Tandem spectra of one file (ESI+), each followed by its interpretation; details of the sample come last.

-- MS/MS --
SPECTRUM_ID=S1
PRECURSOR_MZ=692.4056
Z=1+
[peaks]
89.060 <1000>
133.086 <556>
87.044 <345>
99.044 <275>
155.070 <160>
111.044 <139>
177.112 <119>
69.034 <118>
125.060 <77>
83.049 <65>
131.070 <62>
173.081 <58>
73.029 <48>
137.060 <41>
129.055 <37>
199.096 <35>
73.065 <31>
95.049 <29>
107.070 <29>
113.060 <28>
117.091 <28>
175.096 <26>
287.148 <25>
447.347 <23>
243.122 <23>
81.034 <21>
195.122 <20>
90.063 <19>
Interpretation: Ion C30H62NO16+, likely [M+NH4]+ of C30H58O16; structure open. Eluted at 187 s.
Peaks:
  69.034: C4H5O+
  73.029: C3H5O2+
  83.049: C5H7O+
  87.044: C4H7O2+
  89.060: C4H9O2+
  99.044: C5H7O2+
  111.044: C6H7O2+
  125.060: C7H9O2+
  131.070: C6H11O3+
  133.086: C6H13O3+
  137.060: C8H9O2+
  155.070: C8H11O3+
  173.081: C8H13O4+
  177.112: C8H17O4+

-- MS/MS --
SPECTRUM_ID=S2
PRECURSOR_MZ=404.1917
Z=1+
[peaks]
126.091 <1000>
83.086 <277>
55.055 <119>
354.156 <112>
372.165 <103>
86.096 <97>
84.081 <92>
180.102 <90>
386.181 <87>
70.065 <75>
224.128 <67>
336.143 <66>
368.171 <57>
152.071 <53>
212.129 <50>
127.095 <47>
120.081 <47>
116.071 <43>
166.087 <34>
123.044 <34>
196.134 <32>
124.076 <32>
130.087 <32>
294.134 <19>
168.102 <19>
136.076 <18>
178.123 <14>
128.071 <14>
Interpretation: Ion formula probably C18H30NO9+. Eluted at 182 s.
Peaks:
  55.055: C4H7+
  70.065: C4H8N+
  83.086: C6H11+
  84.081: C5H10N+
  86.096: C5H12N+
  116.071: C5H10NO2+
  120.081: C8H10N+
  126.091: C7H12NO+
  152.071: C8H10NO2+
  180.102: C10H14NO2+
  212.129: C11H18NO3+
  224.128: C12H18NO3+
  336.143: C17H22NO6+ (CH8O3 lost)
  354.156: C17H24NO7+ (CH6O2 lost)
  368.171: C18H26NO7+ (2 H2O lost)
  372.165: C17H26NO8+ (CH4O lost)
  386.181: C18H28NO8+ (H2O lost)

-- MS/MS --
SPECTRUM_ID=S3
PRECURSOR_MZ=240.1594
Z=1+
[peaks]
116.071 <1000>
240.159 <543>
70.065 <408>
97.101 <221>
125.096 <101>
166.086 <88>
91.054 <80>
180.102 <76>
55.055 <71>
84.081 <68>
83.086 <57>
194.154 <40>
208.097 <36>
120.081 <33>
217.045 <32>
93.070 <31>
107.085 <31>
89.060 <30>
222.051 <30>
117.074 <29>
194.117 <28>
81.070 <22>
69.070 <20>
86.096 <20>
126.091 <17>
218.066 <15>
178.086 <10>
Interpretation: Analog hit: 3-hydroxylauroyl proline | CCCCCCCCCC(O)CC(=O)N1CCCC1C(=O)O | [M+H-H2O]+ | delta -56.0626 | -C4H8. Ion formula C13H22NO3+. Treat the relationship as a lead only. Eluted at 174 s.
Peaks:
  55.055: C4H7+
  69.070: C5H9+
  70.065: C4H8N+
  81.070: C6H9+
  83.086: C6H11+
  93.070: C7H9+
  97.101: C7H13+
  107.085: C8H11+
  116.071: C5H10NO2+
  125.096: C8H13O+
  194.154: C12H20NO+ (CH2O2 lost)
  240.159: C13H22NO3+ (precursor)

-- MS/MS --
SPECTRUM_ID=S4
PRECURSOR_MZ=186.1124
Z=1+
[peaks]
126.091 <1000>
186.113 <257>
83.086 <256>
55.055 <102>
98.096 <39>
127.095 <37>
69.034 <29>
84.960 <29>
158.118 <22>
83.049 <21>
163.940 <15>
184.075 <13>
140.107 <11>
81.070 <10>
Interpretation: Composition C9H16NO3+; not identified further. Eluted at 175 s.
Peaks:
  55.055: C4H7+
  83.086: C6H11+
  126.091: C7H12NO+ (C2H4O2 lost)
  186.113: C9H16NO3+ (precursor)

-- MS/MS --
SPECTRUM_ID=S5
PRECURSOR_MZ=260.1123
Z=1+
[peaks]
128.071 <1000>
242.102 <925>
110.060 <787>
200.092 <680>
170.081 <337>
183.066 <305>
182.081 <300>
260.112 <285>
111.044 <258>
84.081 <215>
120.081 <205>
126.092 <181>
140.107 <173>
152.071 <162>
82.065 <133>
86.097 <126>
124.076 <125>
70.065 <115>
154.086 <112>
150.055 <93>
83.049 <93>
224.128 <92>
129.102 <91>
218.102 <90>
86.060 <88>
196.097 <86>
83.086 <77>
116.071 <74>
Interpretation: Composition C11H18NO6+; not identified further. Eluted at 177 s.
Peaks:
  70.065: C4H8N+
  82.065: C5H8N+
  83.049: C5H7O+
  83.086: C6H11+
  84.081: C5H10N+
  86.060: C4H8NO+
  86.097: C5H12N+
  110.060: C6H8NO+
  111.044: C6H7O2+
  116.071: C5H10NO2+
  120.081: C8H10N+
  124.076: C7H10NO+
  126.092: C7H12NO+
  128.071: C6H10NO2+
  140.107: C8H14NO+
  150.055: C8H8NO2+
  152.071: C8H10NO2+
  154.086: C8H12NO2+
  170.081: C8H12NO3+ (C3H6O3 lost)
  182.081: C9H12NO3+ (C2H6O3 lost)
  183.066: C9H11O4+ (C2H7NO2 lost)
  196.097: C10H14NO3+ (CH2O2 + H2O lost)
  200.092: C9H14NO4+ (C2H4O2 lost)
  218.102: C9H16NO5+ (C2H2O lost)
  242.102: C11H16NO5+ (H2O lost)
  260.112: C11H18NO6+ (precursor)

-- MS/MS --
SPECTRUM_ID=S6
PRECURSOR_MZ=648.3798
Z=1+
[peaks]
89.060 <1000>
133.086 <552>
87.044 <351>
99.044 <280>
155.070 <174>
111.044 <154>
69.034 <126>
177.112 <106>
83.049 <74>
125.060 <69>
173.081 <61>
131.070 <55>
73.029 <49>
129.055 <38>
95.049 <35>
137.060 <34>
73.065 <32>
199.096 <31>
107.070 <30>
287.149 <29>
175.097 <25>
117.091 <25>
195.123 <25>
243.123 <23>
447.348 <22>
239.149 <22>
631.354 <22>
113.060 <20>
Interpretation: Ion C28H58NO15+, likely [M+NH4]+ of C28H54O15; structure open. Eluted at 183 s.
Structure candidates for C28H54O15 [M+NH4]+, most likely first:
  OCCOCCOCCOCCOCCOCCOC1COC2C(OCCOCCOCCOCCOCCO)COC12 (in silico) 14%
  other 86%
Peaks:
  69.034: C4H5O+
  73.029: C3H5O2+
  83.049: C5H7O+
  87.044: C4H7O2+
  89.060: C4H9O2+
  99.044: C5H7O2+
  111.044: C6H7O2+
  125.060: C7H9O2+
  131.070: C6H11O3+
  133.086: C6H13O3+
  155.070: C8H11O3+
  173.081: C8H13O4+
  177.112: C8H17O4+

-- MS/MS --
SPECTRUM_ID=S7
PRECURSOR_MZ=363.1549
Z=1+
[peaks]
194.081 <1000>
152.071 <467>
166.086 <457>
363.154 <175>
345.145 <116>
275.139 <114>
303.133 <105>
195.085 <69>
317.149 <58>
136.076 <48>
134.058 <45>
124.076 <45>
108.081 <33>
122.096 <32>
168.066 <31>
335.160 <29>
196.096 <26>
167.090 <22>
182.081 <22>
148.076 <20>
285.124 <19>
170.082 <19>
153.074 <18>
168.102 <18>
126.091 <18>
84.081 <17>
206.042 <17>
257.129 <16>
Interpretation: Ion formula probably C18H23N2O6+. Eluted at 175 s.
Peaks:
  124.076: C7H10NO+
  136.076: C8H10NO+
  152.071: C8H10NO2+
  166.086: C9H12NO2+
  194.081: C10H12NO3+
  275.139: C15H19N2O3+ (C3H4O3 lost)
  303.133: C16H19N2O4+ (C2H4O2 lost)
  317.149: C17H21N2O4+ (CH2O2 lost)
  345.145: C18H21N2O5+ (H2O lost)
  363.154: C18H23N2O6+ (precursor)

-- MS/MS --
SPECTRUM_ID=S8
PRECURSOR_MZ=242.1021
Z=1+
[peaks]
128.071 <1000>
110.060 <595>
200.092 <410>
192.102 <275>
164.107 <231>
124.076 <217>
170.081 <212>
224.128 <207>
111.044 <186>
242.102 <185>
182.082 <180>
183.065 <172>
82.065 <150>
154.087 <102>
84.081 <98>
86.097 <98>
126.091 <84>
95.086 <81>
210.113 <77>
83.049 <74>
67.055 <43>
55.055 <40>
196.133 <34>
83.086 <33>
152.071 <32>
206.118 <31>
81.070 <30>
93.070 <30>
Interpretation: Composition C11H16NO5+; not identified further. Eluted at 177 s.
Peaks:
  67.055: C5H7+
  82.065: C5H8N+
  83.049: C5H7O+
  84.081: C5H10N+
  86.097: C5H12N+
  95.086: C7H11+
  110.060: C6H8NO+
  111.044: C6H7O2+
  124.076: C7H10NO+
  126.091: C7H12NO+
  128.071: C6H10NO2+
  154.087: C8H12NO2+ (C3H4O3 lost)
  164.107: C10H14NO+ (CH2O4 lost)
  170.081: C8H12NO3+ (C3H4O2 lost)
  182.082: C9H12NO3+ (C2H4O2 lost)
  183.065: C9H11O4+ (C2H5NO lost)
  200.092: C9H14NO4+ (C2H2O lost)
  242.102: C11H16NO5+ (precursor)

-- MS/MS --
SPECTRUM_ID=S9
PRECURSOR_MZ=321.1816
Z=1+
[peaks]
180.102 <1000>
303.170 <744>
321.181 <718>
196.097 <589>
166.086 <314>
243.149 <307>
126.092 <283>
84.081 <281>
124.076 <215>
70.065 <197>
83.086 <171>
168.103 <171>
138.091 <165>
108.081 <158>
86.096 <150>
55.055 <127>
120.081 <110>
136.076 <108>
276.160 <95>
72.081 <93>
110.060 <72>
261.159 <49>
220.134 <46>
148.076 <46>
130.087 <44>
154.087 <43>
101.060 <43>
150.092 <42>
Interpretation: Ion formula probably C17H25N2O4+. Eluted at 176 s.
Peaks:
  55.055: C4H7+
  70.065: C4H8N+
  72.081: C4H10N+
  83.086: C6H11+
  84.081: C5H10N+
  86.096: C5H12N+
  101.060: C5H9O2+
  108.081: C7H10N+
  110.060: C6H8NO+
  120.081: C8H10N+
  124.076: C7H10NO+
  126.092: C7H12NO+
  130.087: C6H12NO2+
  136.076: C8H10NO+
  138.091: C8H12NO+
  148.076: C9H10NO+
  150.092: C9H12NO+
  154.087: C8H12NO2+
  166.086: C9H12NO2+
  168.103: C9H14NO2+
  180.102: C10H14NO2+
  196.097: C10H14NO3+
  220.134: C13H18NO2+
  243.149: C15H19N2O+ (C2H6O3 lost)
  261.159: C15H21N2O2+ (C2H4O2 lost)
  276.160: C16H22NO3+ (CH3NO lost)
  303.170: C17H23N2O3+ (H2O lost)
  321.181: C17H25N2O4+ (precursor)

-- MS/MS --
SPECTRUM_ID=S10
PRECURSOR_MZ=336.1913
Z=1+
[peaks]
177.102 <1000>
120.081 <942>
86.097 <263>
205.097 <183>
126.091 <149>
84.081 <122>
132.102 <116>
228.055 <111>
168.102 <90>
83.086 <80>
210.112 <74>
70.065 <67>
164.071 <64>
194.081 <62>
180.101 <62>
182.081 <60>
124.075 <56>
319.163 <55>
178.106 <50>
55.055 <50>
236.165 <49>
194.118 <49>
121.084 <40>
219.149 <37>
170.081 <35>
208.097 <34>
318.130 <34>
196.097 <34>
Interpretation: Ion C17H26N3O4+, likely [M+H]+ of C17H25N3O4; structure open. Eluted at 179 s.
Structure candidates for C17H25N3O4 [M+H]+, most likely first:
  Gly-Phe-Ile, CCC(C)C(NC(=O)C(Cc1ccccc1)NC(=O)CN)C(=O)O 14%
  Gly-Phe-Leu, CC(C)CC(NC(=O)C(Cc1ccccc1)NC(=O)CN)C(=O)O 13%
  Phe-Gly-Leu, CC(C)CC(NC(=O)CNC(=O)C(N)Cc1ccccc1)C(=O)O 4%
  Phe-Gly-Ile, CCC(C)C(NC(=O)CNC(=O)C(N)Cc1ccccc1)C(=O)O 3%
  other 66%
Peaks:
  55.055: C4H7+
  70.065: C4H8N+
  83.086: C6H11+
  84.081: C5H10N+
  86.097: C5H12N+
  120.081: C8H10N+
  124.075: C7H10NO+
  126.091: C7H12NO+
  132.102: C6H14NO2+
  164.071: C9H10NO2+
  168.102: C9H14NO2+
  177.102: C10H13N2O+
  180.101: C10H14NO2+
  182.081: C9H12NO3+
  194.081: C10H12NO3+
  194.118: C11H16NO2+
  205.097: C11H13N2O2+
  210.112: C11H16NO3+
  236.165: C14H22NO2+

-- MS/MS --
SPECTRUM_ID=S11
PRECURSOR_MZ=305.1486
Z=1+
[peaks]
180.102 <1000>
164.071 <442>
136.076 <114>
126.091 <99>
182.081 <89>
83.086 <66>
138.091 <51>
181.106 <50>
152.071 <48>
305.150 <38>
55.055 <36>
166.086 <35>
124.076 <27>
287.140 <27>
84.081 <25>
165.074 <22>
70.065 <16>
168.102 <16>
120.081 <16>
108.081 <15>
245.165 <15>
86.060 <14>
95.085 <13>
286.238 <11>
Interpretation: Ion formula probably C16H21N2O4+. Eluted at 180 s.
Peaks:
  83.086: C6H11+
  126.091: C7H12NO+
  136.076: C8H10NO+
  138.091: C8H12NO+
  152.071: C8H10NO2+
  164.071: C9H10NO2+
  180.102: C10H14NO2+
  182.081: C9H12NO3+
  305.150: C16H21N2O4+ (precursor)

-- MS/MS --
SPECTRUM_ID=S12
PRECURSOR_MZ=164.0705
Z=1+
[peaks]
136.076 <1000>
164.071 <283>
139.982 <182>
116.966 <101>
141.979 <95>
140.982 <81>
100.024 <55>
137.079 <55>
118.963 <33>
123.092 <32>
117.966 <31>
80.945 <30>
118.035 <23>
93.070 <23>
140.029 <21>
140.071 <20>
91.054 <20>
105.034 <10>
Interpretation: Composition C9H10NO2+; not identified further. Another ion of the same compound would help confirm this. Eluted at 192 s.
Peaks:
  136.076: C8H10NO+ (CO lost)
  164.071: C9H10NO2+ (precursor)

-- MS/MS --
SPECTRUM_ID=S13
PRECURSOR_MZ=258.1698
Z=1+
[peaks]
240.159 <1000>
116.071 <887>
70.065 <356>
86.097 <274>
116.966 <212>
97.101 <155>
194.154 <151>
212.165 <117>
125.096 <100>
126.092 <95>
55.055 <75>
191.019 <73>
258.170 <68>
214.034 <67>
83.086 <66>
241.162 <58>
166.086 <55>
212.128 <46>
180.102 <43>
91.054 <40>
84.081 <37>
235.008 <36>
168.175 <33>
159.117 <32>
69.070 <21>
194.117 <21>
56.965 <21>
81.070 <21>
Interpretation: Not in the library, but it fragments like 3-hydroxylauroyl proline (CCCCCCCCCC(O)CC(=O)N1CCCC1C(=O)O) offset by -56.0626 = -C4H8. Formula C13H23NO4, [M+H]+. The scaffold is a hypothesis. Eluted at 174 s.
Peaks:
  55.055: C4H7+
  69.070: C5H9+
  70.065: C4H8N+
  81.070: C6H9+
  83.086: C6H11+
  97.101: C7H13+
  116.071: C5H10NO2+
  125.096: C8H13O+
  194.154: C12H20NO+ (CH2O2 + H2O lost)
  212.165: C12H22NO2+ (CH2O2 lost)
  240.159: C13H22NO3+ (H2O lost)
  258.170: C13H24NO4+ (precursor)

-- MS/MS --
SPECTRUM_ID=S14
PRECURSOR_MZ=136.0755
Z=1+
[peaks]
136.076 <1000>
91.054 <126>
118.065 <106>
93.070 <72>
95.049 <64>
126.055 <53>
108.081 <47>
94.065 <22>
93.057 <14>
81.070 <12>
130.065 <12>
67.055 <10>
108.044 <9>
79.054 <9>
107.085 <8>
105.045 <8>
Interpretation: Composition C8H10NO+; not identified further. Possibly formed in the source. May be an in-source fragment of S12. Eluted at 188 s.
Peaks:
  67.055: C5H7+ (C3H3NO lost)
  79.054: C6H7+ (C2H3NO lost)
  81.070: C6H9+ (C2HNO lost)
  91.054: C7H7+ (CH3NO lost)
  93.070: C7H9+ (HNCO lost)
  94.065: C6H8N+ (C2H2O lost)
  95.049: C6H7O+ (C2H3N lost)
  108.044: C6H6NO+ (C2H4 lost)
  108.081: C7H10N+ (CO lost)
  118.065: C8H8N+ (H2O lost)
  136.076: C8H10NO+ (precursor)

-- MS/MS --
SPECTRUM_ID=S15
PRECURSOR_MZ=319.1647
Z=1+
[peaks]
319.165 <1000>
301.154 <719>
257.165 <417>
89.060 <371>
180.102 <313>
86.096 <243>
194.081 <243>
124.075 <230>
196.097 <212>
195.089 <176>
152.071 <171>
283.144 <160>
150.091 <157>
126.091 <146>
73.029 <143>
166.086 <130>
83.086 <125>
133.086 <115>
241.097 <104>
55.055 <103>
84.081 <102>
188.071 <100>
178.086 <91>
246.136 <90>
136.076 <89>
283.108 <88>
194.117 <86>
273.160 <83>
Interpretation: Ion C17H23N2O4+, likely [M+H]+ of C17H22N2O4; structure open. Eluted at 187 s.
Peaks:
  55.055: C4H7+
  73.029: C3H5O2+
  83.086: C6H11+
  84.081: C5H10N+
  86.096: C5H12N+
  124.075: C7H10NO+
  126.091: C7H12NO+
  136.076: C8H10NO+
  150.091: C9H12NO+
  152.071: C8H10NO2+
  166.086: C9H12NO2+
  178.086: C10H12NO2+
  180.102: C10H14NO2+
  188.071: C11H10NO2+
  194.081: C10H12NO3+
  194.117: C11H16NO2+
  195.089: C10H13NO3+•
  196.097: C10H14NO3+
  241.097: C14H13N2O2+ (C3H10O2 lost)
  246.136: C14H18N2O2+•
  257.165: C16H21N2O+ (CH2O3 lost)
  273.160: C16H21N2O2+ (CH2O2 lost)
  283.144: C17H19N2O2+ (2 H2O lost)
  301.154: C17H21N2O3+ (H2O lost)
  319.165: C17H23N2O4+ (precursor)

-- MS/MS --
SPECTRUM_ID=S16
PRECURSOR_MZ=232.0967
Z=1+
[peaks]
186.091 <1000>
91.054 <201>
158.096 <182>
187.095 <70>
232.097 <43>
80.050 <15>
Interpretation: Ion C13H14NO3+, likely [M+H]+ of C13H13NO3; structure open. Eluted at 194 s.
Peaks:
  91.054: C7H7+
  158.096: C11H12N+ (C2H2O3 lost)
  186.091: C12H12NO+ (CH2O2 lost)
  232.097: C13H14NO3+ (precursor)

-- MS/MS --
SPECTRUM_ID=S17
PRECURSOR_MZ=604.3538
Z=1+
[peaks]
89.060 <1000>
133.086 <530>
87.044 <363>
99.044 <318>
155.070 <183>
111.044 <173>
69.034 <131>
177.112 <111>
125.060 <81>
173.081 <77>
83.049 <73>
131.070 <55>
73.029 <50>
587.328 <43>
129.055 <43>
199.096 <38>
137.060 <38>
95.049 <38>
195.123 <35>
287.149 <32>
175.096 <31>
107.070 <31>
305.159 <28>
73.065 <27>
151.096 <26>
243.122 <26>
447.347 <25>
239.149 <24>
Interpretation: Ion C26H54NO14+, likely [M+NH4]+ of C26H50O14; structure open. Eluted at 177 s.
Peaks:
  69.034: C4H5O+
  73.029: C3H5O2+
  83.049: C5H7O+
  87.044: C4H7O2+
  89.060: C4H9O2+
  99.044: C5H7O2+
  111.044: C6H7O2+
  125.060: C7H9O2+
  129.055: C6H9O3+
  131.070: C6H11O3+
  133.086: C6H13O3+
  155.070: C8H11O3+
  173.081: C8H13O4+
  177.112: C8H17O4+
  587.328: C26H51O14+ (NH3 lost)

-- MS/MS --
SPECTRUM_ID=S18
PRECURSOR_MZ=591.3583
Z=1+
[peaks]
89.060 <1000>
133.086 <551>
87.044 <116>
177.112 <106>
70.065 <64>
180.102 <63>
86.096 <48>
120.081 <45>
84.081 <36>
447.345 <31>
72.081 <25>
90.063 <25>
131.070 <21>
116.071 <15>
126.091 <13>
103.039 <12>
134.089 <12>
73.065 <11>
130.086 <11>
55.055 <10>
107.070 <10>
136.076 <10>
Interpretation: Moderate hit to HO-PEG13-OH, OCCOCCOCCOCCOCCOCCOCCOCCOCCOCCOCCOCCOCCO; C26H54O14 as [M+H]+. The formula is firmer than the structure. Eluted at 185 s.
Peaks:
  87.044: C4H7O2+
  89.060: C4H9O2+
  131.070: C6H11O3+
  133.086: C6H13O3+
  177.112: C8H17O4+

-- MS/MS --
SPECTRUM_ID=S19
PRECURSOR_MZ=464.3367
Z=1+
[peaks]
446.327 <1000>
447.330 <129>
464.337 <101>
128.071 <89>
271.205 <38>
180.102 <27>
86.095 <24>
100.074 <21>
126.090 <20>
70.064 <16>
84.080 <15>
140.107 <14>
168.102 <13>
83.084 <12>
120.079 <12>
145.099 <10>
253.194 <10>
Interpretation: Ion C27H46NO5+, likely [M+H]+ of C27H45NO5; structure open. Eluted at 192 s.
Structure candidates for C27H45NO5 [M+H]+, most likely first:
  CC1CCC2N(C1)CC1C(C(O)CC3(O)C1CC1C3CC(O)C3CC(O)CCC31C)C2(C)O 18%
  other 82%
Peaks:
  128.071: C6H10NO2+
  446.327: C27H44NO4+ (H2O lost)
  464.337: C27H46NO5+ (precursor)

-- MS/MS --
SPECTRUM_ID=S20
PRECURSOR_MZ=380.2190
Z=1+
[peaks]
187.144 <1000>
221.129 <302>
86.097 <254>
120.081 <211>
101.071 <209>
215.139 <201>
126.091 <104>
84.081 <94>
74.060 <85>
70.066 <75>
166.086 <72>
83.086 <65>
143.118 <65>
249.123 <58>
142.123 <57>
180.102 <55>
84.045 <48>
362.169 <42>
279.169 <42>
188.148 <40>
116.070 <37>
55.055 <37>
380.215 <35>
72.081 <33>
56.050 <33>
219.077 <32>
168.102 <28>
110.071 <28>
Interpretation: Ion C19H30N3O5+, likely [M+H]+ of C19H29N3O5; structure open. Likely class: Polypeptides. Eluted at 177 s.
Structure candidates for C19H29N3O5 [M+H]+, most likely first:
  Thr-Ile-Phe, CCC(C)C(NC(=O)C(N)C(C)O)C(=O)NC(Cc1ccccc1)C(=O)O 44%
  Thr-Leu-Phe, CC(C)CC(NC(=O)C(N)C(C)O)C(=O)NC(Cc1ccccc1)C(=O)O 7%
  other 49%
Peaks:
  70.066: C4H8N+
  74.060: C3H8NO+
  83.086: C6H11+
  84.045: C4H6NO+
  84.081: C5H10N+
  86.097: C5H12N+
  101.071: C4H9N2O+
  120.081: C8H10N+
  126.091: C7H12NO+
  142.123: C8H16NO+
  143.118: C7H15N2O+
  166.086: C9H12NO2+
  180.102: C10H14NO2+
  187.144: C9H19N2O2+
  215.139: C10H19N2O3+
  221.129: C12H17N2O2+
  249.123: C13H17N2O3+
  279.169: C15H23N2O3+
  380.215: C19H30N3O5+ (precursor)

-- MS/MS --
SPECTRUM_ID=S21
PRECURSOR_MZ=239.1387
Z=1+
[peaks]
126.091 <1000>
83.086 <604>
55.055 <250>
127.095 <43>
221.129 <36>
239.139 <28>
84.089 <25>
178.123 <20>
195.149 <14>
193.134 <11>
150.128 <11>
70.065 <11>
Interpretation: Composition C12H19N2O3+; not identified further. Eluted at 192 s.
Peaks:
  55.055: C4H7+
  83.086: C6H11+
  126.091: C7H12NO+
  239.139: C12H19N2O3+ (precursor)

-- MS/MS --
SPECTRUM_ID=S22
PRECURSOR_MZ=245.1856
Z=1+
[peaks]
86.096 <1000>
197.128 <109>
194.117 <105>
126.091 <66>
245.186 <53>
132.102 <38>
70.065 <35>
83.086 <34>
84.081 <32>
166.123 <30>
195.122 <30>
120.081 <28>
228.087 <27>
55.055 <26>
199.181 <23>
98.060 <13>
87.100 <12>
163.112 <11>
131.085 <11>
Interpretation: Formula C12H24N2O3, ion [M+H]+. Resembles Leucylleucine (CC(C)CC(N)C(=O)NC(CC(C)C)C(=O)O) but not peak for peak; possibly an isomer. The isomer H-Leu-Ile-OH (CCC(C)C(NC(=O)C(N)CC(C)C)C(=O)O) fits about as well. Class: Organic acids and derivatives / Carboxylic acids and derivatives. Eluted at 186 s.
Peaks:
  70.065: C4H8N+
  84.081: C5H10N+
  86.096: C5H12N+
  120.081: C8H10N+
  132.102: C6H14NO2+
  199.181: C11H23N2O+ (CH2O2 lost)
  245.186: C12H25N2O3+ (precursor)

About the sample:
Species: Homo sapiens
Instrument: Q Exactive
Study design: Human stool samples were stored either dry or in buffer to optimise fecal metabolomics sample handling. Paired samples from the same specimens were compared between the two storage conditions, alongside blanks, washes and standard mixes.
Preparation in this study: Fecal samples (200 mg in 1 ml) extracted and analysed by C18 reversed-phase UHPLC on a Thermo Q Exactive in positive mode.
Material: stool
Treatment: stored dry (no buffer)
Method: C18 RP UHPLC positive, Q Exactive
Dataset: Neurogerm Core buffer-stored samples.
